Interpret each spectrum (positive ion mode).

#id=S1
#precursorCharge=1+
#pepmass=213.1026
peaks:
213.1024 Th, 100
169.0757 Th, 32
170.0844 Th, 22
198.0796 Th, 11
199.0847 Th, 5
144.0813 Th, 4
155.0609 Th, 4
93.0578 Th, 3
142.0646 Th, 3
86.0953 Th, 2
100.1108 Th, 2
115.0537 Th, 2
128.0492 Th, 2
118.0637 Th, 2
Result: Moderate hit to Harmine, c1(OC)ccc2c(c1)[nH]c1c(C)nccc12; C13H12N2O as [M+H]+. The formula is firmer than the structure. (Alkaloids and derivatives / Harmala alkaloids). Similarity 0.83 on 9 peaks. Retention time: 22.6 min.

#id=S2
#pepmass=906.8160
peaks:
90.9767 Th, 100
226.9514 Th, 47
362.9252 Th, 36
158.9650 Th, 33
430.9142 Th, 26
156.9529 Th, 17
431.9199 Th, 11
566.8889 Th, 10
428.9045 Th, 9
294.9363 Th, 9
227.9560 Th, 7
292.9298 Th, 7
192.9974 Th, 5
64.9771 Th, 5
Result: No confident match or formula. Retention time: 22.8 min.

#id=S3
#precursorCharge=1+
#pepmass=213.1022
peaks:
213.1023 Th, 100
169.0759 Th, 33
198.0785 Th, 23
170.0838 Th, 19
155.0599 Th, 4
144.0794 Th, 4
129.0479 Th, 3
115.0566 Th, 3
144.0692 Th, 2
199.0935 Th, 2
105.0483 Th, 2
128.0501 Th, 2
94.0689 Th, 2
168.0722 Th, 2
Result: C13H12N2O, seen as [M+H]+. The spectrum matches Harmine, COc1ccc2c(c1)[nH]c1c(C)nccc12 (MSI level 2). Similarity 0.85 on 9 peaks. Retention time: 23.2 min.

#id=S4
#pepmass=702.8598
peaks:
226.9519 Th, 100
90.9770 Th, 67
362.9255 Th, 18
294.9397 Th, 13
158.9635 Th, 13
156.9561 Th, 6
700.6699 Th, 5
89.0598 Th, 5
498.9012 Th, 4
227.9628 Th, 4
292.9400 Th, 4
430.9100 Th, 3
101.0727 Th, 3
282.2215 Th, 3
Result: No confident match or formula. Retention time: 23.4 min.

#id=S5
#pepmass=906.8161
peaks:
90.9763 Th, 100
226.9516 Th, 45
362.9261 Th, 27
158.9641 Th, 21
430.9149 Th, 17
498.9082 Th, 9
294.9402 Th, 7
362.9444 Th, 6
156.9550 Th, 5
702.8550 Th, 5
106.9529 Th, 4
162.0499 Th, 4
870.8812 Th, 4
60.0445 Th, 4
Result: Unassigned. Retention time: 23.7 min.

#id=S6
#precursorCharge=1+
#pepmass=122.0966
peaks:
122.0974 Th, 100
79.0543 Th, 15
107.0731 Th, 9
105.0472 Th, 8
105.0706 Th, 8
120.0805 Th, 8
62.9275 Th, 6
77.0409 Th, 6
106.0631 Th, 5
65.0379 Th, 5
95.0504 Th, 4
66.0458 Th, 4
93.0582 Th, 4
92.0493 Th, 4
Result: Ion C8H12N+, likely [M+H]+ of C8H11N; structure open. (p = 0.95). Retention time: 25.7 min.
Structure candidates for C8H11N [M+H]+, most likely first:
- 2,4,6-Trimethylpyridine, Cc1cc(C)nc(C)c1 0.17
- 2,3,6-trimethylpyridine, Cc1ccc(C)c(C)n1 0.06
- 2,3,4-trimethylpyridine, Cc1ccnc(C)c1C 0.04
- other 0.73

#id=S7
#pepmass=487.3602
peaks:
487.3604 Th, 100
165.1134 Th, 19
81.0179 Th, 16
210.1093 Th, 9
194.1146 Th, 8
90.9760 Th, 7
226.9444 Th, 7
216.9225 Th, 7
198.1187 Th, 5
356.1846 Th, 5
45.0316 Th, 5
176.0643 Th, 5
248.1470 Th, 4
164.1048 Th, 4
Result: Not annotated. Retention time: 26.2 min.

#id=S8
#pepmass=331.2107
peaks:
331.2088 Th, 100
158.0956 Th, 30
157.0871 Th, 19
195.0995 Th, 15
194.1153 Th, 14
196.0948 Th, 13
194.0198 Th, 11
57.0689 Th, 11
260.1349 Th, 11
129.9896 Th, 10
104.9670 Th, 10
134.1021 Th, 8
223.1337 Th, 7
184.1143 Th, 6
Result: Not annotated. Retention time: 26.6 min.

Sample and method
Organism: Pseudomonas aeruginosa
MS platform: timsTOF Pro
Material: bacterial cell pellet
Time: grown to OD600 about 2
Method: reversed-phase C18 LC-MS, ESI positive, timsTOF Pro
Extract: methanol
Medium: LB medium
Strain: isolate Psae1837
Study: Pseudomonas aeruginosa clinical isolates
Keywords: Pseudomonas aeruginosa
